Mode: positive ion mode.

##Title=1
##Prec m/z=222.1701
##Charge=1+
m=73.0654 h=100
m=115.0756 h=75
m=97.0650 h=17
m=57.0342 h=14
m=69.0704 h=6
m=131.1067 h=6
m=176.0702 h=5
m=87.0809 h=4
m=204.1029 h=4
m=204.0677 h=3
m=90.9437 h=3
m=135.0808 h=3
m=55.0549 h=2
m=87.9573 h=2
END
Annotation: Ion C10H24NO4+, likely [M+NH4]+ of C10H20O4; structure open. It comes off at 3.6 min.
Fragment ions: 131.1067 C7H15O2+ loss of C3H9NO2; 115.0756 C6H11O2+ loss of C4H13NO2; 97.0650 C6H9O+ loss of C4H15NO3; 87.0809 C5H11O+ loss of C5H13NO3; 73.0654 C4H9O+ loss of C6H15NO3; 69.0704 C5H9+ loss of C5H15NO4; 57.0342 C3H5O+ loss of C7H19NO3

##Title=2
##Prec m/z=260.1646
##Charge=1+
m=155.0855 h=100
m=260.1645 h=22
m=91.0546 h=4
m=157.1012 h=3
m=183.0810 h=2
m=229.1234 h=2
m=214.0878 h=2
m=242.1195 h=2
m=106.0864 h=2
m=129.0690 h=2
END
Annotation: Composition C16H22NO2+; not identified further. It comes off at 3.6 min.
Fragment ions: 260.1645 C16H22NO2+ precursor; 155.0855 C12H11+ loss of C4H11NO2; 91.0546 C7H7+ loss of C9H15NO2

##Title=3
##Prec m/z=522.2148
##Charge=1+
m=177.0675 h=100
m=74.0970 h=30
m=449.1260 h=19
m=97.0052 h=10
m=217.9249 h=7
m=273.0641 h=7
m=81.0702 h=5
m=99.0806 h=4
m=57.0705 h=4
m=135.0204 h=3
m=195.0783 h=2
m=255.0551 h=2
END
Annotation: No annotation. It comes off at 3.6 min.

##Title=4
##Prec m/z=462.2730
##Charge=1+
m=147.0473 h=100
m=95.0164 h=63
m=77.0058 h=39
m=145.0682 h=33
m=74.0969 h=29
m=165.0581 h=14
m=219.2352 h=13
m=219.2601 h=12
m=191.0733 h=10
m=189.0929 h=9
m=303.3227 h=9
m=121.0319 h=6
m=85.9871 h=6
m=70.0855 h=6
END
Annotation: Unknown. It comes off at 3.6 min.

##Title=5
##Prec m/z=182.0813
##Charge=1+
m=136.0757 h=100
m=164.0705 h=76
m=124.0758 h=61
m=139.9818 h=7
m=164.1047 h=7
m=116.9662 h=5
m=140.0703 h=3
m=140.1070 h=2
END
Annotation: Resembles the [M+H-H2O]+ spectrum of 3,4-dihydroxyphenylglycol (OCC(O)c1ccc(O)c(O)c1, m/z 153.0546); the precursor differs by +CH3N. That gives C9H12NO3+. The formula is firmer than the structure. It comes off at 3.7 min.
Fragment ions: 164.0705 C9H10NO2+ loss of H2O; 140.0703 C7H10NO2+ loss of C2H2O; 136.0757 C8H10NO+ loss of CH2O2; 124.0758 C7H10NO+ loss of C2H2O2

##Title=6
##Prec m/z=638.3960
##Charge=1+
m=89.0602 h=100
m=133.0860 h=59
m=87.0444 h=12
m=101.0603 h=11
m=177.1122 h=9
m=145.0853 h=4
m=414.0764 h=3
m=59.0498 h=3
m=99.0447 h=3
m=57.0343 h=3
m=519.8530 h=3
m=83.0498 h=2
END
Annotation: Ion C27H60NO15+, likely [M+NH4]+ of C27H56O15; structure open. Likely class: Glycerolipids. It comes off at 3.7 min.
Chance of each structure for C27H56O15 [M+NH4]+: OCCOCCOCCOCCOCCOCCOCCOCCOCCOCCOCCOCOCCOCCO (11%); OCCOCCOCCOCCOCCOCCOCC(O)COCCOCCOCCOCCOCCOCCO (in silico) (10%); not listed (79%)
Fragment ions: 177.1122 C8H17O4+; 133.0860 C6H13O3+; 101.0603 C5H9O2+; 89.0602 C4H9O2+; 87.0444 C4H7O2+

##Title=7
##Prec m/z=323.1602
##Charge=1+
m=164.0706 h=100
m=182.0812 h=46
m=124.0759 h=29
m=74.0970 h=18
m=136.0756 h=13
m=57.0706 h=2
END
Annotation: Ion formula probably C16H23N2O5+. It comes off at 3.7 min.
Fragment ions: 182.0812 C9H12NO3+ loss of C7H11NO2; 164.0706 C9H10NO2+ loss of C7H13NO3; 136.0756 C8H10NO+ loss of C8H13NO4; 124.0759 C7H10NO+ loss of C9H13NO4; 74.0970 C4H12N+

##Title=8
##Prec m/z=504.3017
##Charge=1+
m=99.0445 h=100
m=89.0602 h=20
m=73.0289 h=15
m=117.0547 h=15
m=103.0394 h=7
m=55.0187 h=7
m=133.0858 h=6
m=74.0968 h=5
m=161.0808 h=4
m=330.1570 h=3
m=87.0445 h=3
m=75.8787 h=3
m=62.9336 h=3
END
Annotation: Ion C21H46NO12+, likely [M+NH4]+ of C21H42O12; structure open. Likely class: Carboxylic acids and derivatives. It comes off at 3.7 min.
Chance of each structure for C21H42O12 [M+NH4]+: O=C(O)CCOCCOCCOCCOCCOCCOCCOCCOCCOCCO (26%); O=C(CCOCCOCCOCCOCCOCCOCCOCCOCCO)OCCO (in silico) (7%); not listed (67%)
Fragment ions: 161.0808 C7H13O4+; 133.0858 C6H13O3+; 117.0547 C5H9O3+; 103.0394 C4H7O3+; 99.0445 C5H7O2+; 89.0602 C4H9O2+; 73.0289 C3H5O2+; 55.0187 C3H3O+

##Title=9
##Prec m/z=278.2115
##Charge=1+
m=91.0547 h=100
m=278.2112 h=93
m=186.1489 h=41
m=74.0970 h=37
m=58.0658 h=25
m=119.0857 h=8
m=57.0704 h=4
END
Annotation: Composition C17H28NO2+; not identified further. It comes off at 3.7 min.
Chance of each structure for C17H28NO2 [M]+: C[N+](C)(CCCCCCCC(=O)O)Cc1ccccc1 (in silico) (17%); not listed (83%)
Fragment ions: 278.2112 C17H28NO2+ precursor; 186.1489 C10H20NO2+ loss of C7H8; 119.0857 C9H11+ loss of C8H17NO2; 91.0547 C7H7+ loss of C10H21NO2; 74.0970 C4H12N+; 58.0658 C3H8N+

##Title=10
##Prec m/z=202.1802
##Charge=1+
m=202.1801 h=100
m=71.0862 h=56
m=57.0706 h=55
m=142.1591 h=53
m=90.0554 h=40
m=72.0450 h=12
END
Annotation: Ion C11H24NO2+, likely [M+H]+ of C11H23NO2; structure open. Likely class: Carboxylic acids and derivatives. It comes off at 3.7 min.
Fragment ions: 202.1801 C11H24NO2+ precursor; 142.1591 C9H20N+ loss of C2H4O2; 90.0554 C3H8NO2+ loss of C8H16; 72.0450 C3H6NO+ loss of C8H18O; 71.0862 C5H11+ loss of C6H13NO2; 57.0706 C4H9+ loss of C7H15NO2

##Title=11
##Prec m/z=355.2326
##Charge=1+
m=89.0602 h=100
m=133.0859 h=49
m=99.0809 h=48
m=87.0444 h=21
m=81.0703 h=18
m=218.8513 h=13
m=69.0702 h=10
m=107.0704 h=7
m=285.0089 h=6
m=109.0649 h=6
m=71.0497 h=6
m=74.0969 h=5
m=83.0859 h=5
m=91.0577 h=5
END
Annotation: Ion C16H35O8+, likely [M+H]+ of C16H34O8; structure open. Likely class: Organooxygen compounds. It comes off at 3.7 min.
Chance of each structure for C16H34O8 [M+H]+: CCC(CO)(COCCOCCO)COCCOCCOCCO (in silico) (11%); OCCOCCOCCOCCCCOCCOCCOCCO (5%); not listed (84%)
Fragment ions: 133.0859 C6H13O3+; 109.0649 C7H9O+; 107.0704 C4H11O3+; 99.0809 C6H11O+; 89.0602 C4H9O2+; 87.0444 C4H7O2+; 83.0859 C6H11+; 81.0703 C6H9+; 71.0497 C4H7O+; 69.0702 C5H9+

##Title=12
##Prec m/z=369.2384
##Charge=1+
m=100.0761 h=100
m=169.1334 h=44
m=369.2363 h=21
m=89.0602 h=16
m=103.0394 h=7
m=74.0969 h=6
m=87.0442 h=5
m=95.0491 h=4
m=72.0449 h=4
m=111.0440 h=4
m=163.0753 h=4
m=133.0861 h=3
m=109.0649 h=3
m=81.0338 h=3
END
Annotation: Ion formula probably C19H33N2O5+. It comes off at 3.7 min.
Fragment ions: 369.2363 C19H33N2O5+ precursor; 169.1334 C9H17N2O+; 111.0440 C6H7O2+; 103.0394 C4H7O3+; 100.0761 C5H10NO+; 95.0491 C6H7O+; 87.0442 C4H7O2+; 74.0969 C4H12N+; 72.0449 C3H6NO+

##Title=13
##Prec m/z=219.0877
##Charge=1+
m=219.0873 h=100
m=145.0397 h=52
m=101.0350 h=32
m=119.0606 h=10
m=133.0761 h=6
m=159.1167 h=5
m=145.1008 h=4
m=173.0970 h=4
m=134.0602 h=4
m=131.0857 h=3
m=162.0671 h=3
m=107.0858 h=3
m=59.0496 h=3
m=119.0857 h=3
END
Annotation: Ion C10H11N4O2+, likely [M+H]+ of C10H10N4O2; structure open. It comes off at 3.7 min.
Chance of each structure for C10H10N4O2 [M+H]+: COc1nc(Nc2ccccc2)[nH]c(=O)n1 (in silico) (10%); 4-methoxy-6-phenoxy-1,3,5-triazin-2-amine, COc1nc(N)nc(Oc2ccccc2)n1 (4%); not listed (86%)
Fragment ions: 219.0873 C10H11N4O2+ precursor; 162.0671 C8H8N3O+ loss of C2H3NO; 145.0397 C8H5N2O+ loss of C2H6N2O; 134.0602 C8H8NO+ loss of C2H3N3O; 133.0761 C8H9N2+ loss of C2H2N2O2; 119.0606 C7H7N2+ loss of C3H4N2O2; 107.0858 C8H11+ loss of C2N4O2; 101.0350 C3H5N2O2+ loss of C7H6N2; 59.0496 C3H7O+ loss of C7H4N4O

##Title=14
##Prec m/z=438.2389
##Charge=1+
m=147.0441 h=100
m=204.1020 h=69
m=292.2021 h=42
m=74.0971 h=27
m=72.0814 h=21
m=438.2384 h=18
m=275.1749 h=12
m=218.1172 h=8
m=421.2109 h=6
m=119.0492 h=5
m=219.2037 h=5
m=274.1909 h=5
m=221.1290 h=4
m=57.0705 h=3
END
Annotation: C25H31N3O4, [M+H]+: Dicoumaroyl Spermidine or an isomer (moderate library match). O=C(C=Cc1ccc(O)cc1)NCCCCNCCCNC(=O)C=Cc1ccc(O)cc1. Compound class: Benzene and substituted derivatives. It comes off at 3.7 min.
Fragment ions: 438.2384 C25H32N3O4+ precursor; 292.2021 C16H26N3O2+ loss of C9H6O2; 275.1749 C16H23N2O2+ loss of C9H9NO2; 274.1909 C16H24N3O+ loss of C9H8O3; 221.1290 C12H17N2O2+; 204.1020 C12H14NO2+; 147.0441 C9H7O2+; 119.0492 C8H7O+; 72.0814 C4H10N+

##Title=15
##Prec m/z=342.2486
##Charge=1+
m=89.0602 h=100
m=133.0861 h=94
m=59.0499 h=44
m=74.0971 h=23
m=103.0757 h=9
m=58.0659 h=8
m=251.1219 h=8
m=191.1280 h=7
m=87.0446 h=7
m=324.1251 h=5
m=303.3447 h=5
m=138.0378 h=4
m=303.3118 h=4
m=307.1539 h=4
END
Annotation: Composition C15H36NO7+; not identified further. Likely class: Organooxygen compounds. It comes off at 3.7 min.
Fragment ions: 133.0861 C6H13O3+; 103.0757 C5H11O2+; 89.0602 C4H9O2+; 87.0446 C4H7O2+; 59.0499 C3H7O+

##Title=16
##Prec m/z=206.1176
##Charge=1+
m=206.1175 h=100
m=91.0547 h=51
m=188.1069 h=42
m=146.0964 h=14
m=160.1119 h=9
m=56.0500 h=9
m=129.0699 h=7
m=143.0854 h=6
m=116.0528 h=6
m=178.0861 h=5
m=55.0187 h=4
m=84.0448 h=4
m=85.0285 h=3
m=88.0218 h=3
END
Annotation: Composition C12H16NO2+; not identified further. It comes off at 3.8 min.
Fragment ions: 206.1175 C12H16NO2+ precursor; 188.1069 C12H14NO+ loss of H2O; 178.0861 C10H12NO2+ loss of C2H4; 160.1119 C11H14N+ loss of CH2O2; 146.0964 C10H12N+ loss of C2H4O2; 143.0854 C11H11+ loss of CH5NO2; 129.0699 C10H9+ loss of C2H7NO2; 91.0547 C7H7+ loss of C5H9NO2; 85.0285 C4H5O2+ loss of C8H11N; 84.0448 C4H6NO+ loss of C8H10O; 56.0500 C3H6N+ loss of C9H10O2; 55.0187 C3H3O+ loss of C9H13NO

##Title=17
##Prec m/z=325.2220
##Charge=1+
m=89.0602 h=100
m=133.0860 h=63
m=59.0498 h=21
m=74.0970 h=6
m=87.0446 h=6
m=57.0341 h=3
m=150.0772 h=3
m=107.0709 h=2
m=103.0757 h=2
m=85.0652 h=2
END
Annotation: Ion C15H33O7+, likely [M+H]+ of C15H32O7; structure open. Likely class: Organooxygen compounds. It comes off at 3.8 min.
Chance of each structure for C15H32O7 [M+H]+: OCCCOCCCOCCCOCCOCCOCCO (in silico) (13%); CC(O)COC(C)COC(C)COCCOCCOCCO (in silico) (7%); not listed (80%)
Fragment ions: 133.0860 C6H13O3+ loss of C9H20O4; 89.0602 C4H9O2+; 87.0446 C4H7O2+; 59.0498 C3H7O+

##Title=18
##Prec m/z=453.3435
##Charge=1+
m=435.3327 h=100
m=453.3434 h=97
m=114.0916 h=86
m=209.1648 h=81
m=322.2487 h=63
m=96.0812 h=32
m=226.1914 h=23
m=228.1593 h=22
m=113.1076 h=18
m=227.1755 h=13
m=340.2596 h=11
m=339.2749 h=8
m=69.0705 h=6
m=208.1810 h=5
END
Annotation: Composition C24H45N4O4+; not identified further. Likely class: Lactams. It comes off at 3.8 min.
Fragment ions: 453.3434 C24H45N4O4+ precursor; 435.3327 C24H43N4O3+ loss of H2O; 340.2596 C18H34N3O3+ loss of C6H11NO; 322.2487 C18H32N3O2+ loss of C6H13NO2; 228.1593 C12H22NO3+; 227.1755 C12H23N2O2+; 226.1914 C12H24N3O+; 209.1648 C12H21N2O+; 208.1810 C12H22N3+; 114.0916 C6H12NO+; 113.1076 C6H13N2+; 96.0812 C6H10N+; 69.0705 C5H9+

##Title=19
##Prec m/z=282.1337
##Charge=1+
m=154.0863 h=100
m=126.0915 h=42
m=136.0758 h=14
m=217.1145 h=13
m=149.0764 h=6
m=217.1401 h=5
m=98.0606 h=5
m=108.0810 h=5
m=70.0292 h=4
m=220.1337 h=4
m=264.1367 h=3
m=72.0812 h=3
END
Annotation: Composition C14H20NO5+; not identified further. It comes off at 3.8 min.
Fragment ions: 154.0863 C8H12NO2+ loss of C6H8O3; 136.0758 C8H10NO+ loss of C6H10O4; 126.0915 C7H12NO+ loss of C7H8O4; 108.0810 C7H10N+ loss of C7H10O5; 98.0606 C5H8NO+ loss of C9H12O4; 70.0292 C3H4NO+

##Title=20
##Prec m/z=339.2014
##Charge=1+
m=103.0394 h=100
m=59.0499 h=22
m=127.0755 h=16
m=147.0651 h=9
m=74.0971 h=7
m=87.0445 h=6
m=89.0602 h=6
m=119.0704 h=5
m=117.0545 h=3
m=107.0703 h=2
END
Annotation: Ion C15H31O8+, likely [M+H]+ of C15H30O8; structure open. It comes off at 3.9 min.
Fragment ions: 147.0651 C6H11O4+ loss of C9H20O4; 127.0755 C7H11O2+; 119.0704 C5H11O3+; 103.0394 C4H7O3+; 89.0602 C4H9O2+; 87.0445 C4H7O2+; 59.0499 C3H7O+

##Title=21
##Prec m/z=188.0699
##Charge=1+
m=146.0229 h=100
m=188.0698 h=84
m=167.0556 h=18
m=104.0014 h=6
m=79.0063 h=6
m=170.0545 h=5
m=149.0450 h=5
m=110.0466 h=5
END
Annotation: Neutral formula C6H10ClN5 ([M+H]+); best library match Deethylatrazine, SMILES CC(C)Nc1nc(N)nc(Cl)n1. Class: Triazines. It comes off at 3.9 min.

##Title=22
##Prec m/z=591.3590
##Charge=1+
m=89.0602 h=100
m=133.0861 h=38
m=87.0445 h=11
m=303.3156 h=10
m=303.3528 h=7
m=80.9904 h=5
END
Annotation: C26H54O14, seen as [M+H]+; assigned to HO-PEG13-OH, OCCOCCOCCOCCOCCOCCOCCOCCOCCOCCOCCOCCOCCO. Likely class: Organooxygen compounds. It comes off at 3.9 min.
Chance of each structure for C26H54O14 [M+H]+: HO-PEG13-OH, OCCOCCOCCOCCOCCOCCOCCOCCOCCOCCOCCOCCOCCO (95%); not listed (5%)
Fragment ions: 133.0861 C6H13O3+ from *CCOCCOCCO; 89.0602 C4H9O2+ from *CCOCCO; 87.0445 C4H7O2+

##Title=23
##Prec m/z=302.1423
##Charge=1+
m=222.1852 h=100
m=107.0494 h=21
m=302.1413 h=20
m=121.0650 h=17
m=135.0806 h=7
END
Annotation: [M+H]+, C14H23NO4S, CCC(c1cccc(OS(=O)(=O)O)c1)C(C)CN(C)C, Tapentadol O-sulfate [level 2]. It comes off at 3.9 min.
Fragment ions: 302.1413 C14H24NO4S+ precursor; 222.1852 C14H24NO+ from *Oc1cccc(C(CC)C(C)CN(C)C)c1; 135.0806 C9H11O+ loss of C5H13NO3S; 121.0650 C8H9O+ loss of C6H15NO3S; 107.0494 C7H7O+ loss of C7H17NO3S

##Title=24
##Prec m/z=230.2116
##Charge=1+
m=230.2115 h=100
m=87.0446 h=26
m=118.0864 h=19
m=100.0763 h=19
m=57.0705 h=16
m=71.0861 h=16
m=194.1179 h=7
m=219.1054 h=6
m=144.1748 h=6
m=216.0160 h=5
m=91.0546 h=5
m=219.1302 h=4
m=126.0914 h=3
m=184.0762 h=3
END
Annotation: Ion C13H28NO2+, likely [M+H]+ of C13H27NO2; structure open. It comes off at 3.9 min.
Fragment ions: 230.2115 C13H28NO2+ precursor; 144.1748 C9H22N+ loss of C4H6O2; 126.0914 C7H12NO+ loss of C6H16O; 118.0864 C5H12NO2+ loss of C8H16; 100.0763 C5H10NO+ loss of C8H18O; 91.0546 C7H7+ loss of C6H21NO2; 87.0446 C4H7O2+ loss of C9H21N; 71.0861 C5H11+ loss of C8H17NO2; 57.0705 C4H9+ loss of C9H19NO2

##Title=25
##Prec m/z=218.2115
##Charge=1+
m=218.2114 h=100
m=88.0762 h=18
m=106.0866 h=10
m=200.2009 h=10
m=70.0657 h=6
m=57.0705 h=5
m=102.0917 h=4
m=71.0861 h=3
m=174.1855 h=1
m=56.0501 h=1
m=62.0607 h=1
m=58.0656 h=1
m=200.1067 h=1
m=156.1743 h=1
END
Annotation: Ion C12H28NO2+, likely [M+H]+ of C12H27NO2; structure open. Likely class: Organonitrogen compounds. It comes off at 4.0 min.
Chance of each structure: 2-[2-hydroxyethyl(octyl)amino]ethanol, CCCCCCCCN(CCO)CCO as [M+H]+ (30%); Dodecanoic acid, CCCCCCCCCCCC(=O)O as [M+NH4]+ (7%); not listed (63%)
Fragment ions: 218.2114 C12H28NO2+ precursor; 200.2009 C12H26NO+ loss of H2O; 174.1855 C10H24NO+ loss of C2H4O; 106.0866 C4H12NO2+ loss of C8H16; 102.0917 C5H12NO+ loss of C7H16O; 88.0762 C4H10NO+ loss of C8H18O; 71.0861 C5H11+ loss of C7H17NO2; 70.0657 C4H8N+ loss of C8H20O2; 62.0607 C2H8NO+ loss of C10H20O; 57.0705 C4H9+ loss of C8H19NO2; 56.0501 C3H6N+ loss of C9H22O2

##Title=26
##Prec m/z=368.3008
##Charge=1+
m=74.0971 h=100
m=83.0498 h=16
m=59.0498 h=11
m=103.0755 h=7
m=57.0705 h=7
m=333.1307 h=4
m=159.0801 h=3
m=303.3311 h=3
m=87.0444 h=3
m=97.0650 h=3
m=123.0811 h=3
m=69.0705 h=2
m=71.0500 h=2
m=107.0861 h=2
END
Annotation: No confident match or formula. It comes off at 4.0 min.

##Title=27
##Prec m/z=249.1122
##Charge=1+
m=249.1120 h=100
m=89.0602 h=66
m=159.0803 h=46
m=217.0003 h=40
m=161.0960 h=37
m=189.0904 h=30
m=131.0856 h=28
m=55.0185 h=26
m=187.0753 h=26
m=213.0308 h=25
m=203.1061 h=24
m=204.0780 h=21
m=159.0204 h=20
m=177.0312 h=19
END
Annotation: Composition C14H17O4+; not identified further. It comes off at 4.1 min.
Chance of each structure for C14H16O4 [M+H]+: C=C1C(=O)OC2CC(C)C3C=CC(=O)C3(O)CC12 (5%); CC(=O)C=CC1C2CCC(=O)C3OC(=O)C1(C)C32 (5%); not listed (90%)
Fragment ions: 249.1120 C14H17O4+ precursor; 204.0780 C12H12O3+•; 203.1061 C13H15O2+ loss of CH2O2; 189.0904 C12H13O2+ loss of C2H4O2; 187.0753 C12H11O2+ loss of C2H6O2; 161.0960 C11H13O+ loss of C3H4O3; 159.0803 C11H11O+ loss of C3H6O3; 131.0856 C10H11+ loss of C4H6O4; 55.0185 C3H3O+ loss of C11H14O3

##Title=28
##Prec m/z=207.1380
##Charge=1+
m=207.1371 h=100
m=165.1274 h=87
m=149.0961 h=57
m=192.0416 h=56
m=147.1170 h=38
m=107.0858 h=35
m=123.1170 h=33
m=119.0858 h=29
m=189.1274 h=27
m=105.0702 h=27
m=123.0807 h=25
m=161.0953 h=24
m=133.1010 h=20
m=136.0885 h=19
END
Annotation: Composition C13H19O2+; not identified further. It comes off at 4.1 min.
Chance of each structure for C13H18O2 [M+H]+: 4-Oxo-b-ionone, CC(=O)C=CC1=C(C)C(=O)CCC1(C)C (11%); 3,5,5-trimethyl-4-[(E)-3-oxobut-1-enyl]cyclohex-2-en-1-one, CC(=O)C=CC1C(C)=CC(=O)CC1(C)C (6%); not listed (83%)
Fragment ions: 207.1371 C13H19O2+ precursor; 189.1274 C13H17O+ loss of H2O; 165.1274 C11H17O+ loss of C2H2O; 149.0961 C10H13O+ loss of C3H6O; 147.1170 C11H15+ loss of C2H4O2; 136.0885 C9H12O+•; 133.1010 C10H13+ loss of C3H6O2; 123.1170 C9H15+ loss of C4H4O2; 123.0807 C8H11O+ loss of C5H8O; 119.0858 C9H11+ loss of C4H8O2; 107.0858 C8H11+ loss of C5H8O2; 105.0702 C8H9+ loss of C5H10O2

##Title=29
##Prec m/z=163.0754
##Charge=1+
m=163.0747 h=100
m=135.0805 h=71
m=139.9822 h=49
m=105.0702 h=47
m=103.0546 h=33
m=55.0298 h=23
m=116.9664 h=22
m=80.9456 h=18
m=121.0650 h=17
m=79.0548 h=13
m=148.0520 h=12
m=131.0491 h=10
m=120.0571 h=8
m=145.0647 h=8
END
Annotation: Composition C10H11O2+; not identified further. It comes off at 4.1 min.
Fragment ions: 163.0747 C10H11O2+ precursor; 148.0520 C9H8O2+•; 145.0647 C10H9O+ loss of H2O; 135.0805 C9H11O+ loss of CO; 131.0491 C9H7O+ loss of CH4O; 121.0650 C8H9O+ loss of C2H2O; 120.0571 C8H8O+•; 105.0702 C8H9+ loss of C2H2O2; 103.0546 C8H7+ loss of C2H4O2; 79.0548 C6H7+ loss of C4H4O2

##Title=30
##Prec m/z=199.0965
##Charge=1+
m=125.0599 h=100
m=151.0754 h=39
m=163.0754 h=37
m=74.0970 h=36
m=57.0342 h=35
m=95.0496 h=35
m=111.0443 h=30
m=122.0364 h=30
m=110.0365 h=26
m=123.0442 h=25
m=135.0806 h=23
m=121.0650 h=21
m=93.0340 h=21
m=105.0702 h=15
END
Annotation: Guaifenesin, C10H14O4, [M+H]+, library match (level 2). SMILES COc1ccccc1OCC(O)CO. Class: Benzenoids > Phenol ethers. It comes off at 4.1 min.
Fragment ions: 163.0754 C10H11O2+ loss of 2 H2O; 151.0754 C9H11O2+ loss of CH4O2; 135.0806 C9H11O+ loss of CH2O2 + H2O; 125.0599 C7H9O2+ from *Oc1ccccc1OC; 123.0442 C7H7O2+ from *Oc1ccccc1OC; 122.0364 C7H6O2+•; 121.0650 C8H9O+ loss of C2H6O3; 111.0443 C6H7O2+ loss of C4H8O2; 110.0365 C6H6O2+•; 105.0702 C8H9+ loss of C2H6O4; 95.0496 C6H7O+ loss of C4H8O3; 93.0340 C6H5O+ loss of C4H10O3; 57.0342 C3H5O+ loss of C7H10O3

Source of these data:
Source given for the study: environmental samples
Mass spectrometer: Q Exactive HF
Preparation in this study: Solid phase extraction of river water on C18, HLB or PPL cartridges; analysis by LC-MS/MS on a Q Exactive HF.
Extract: PPL solid phase extraction
Material: river water dissolved organic matter
Data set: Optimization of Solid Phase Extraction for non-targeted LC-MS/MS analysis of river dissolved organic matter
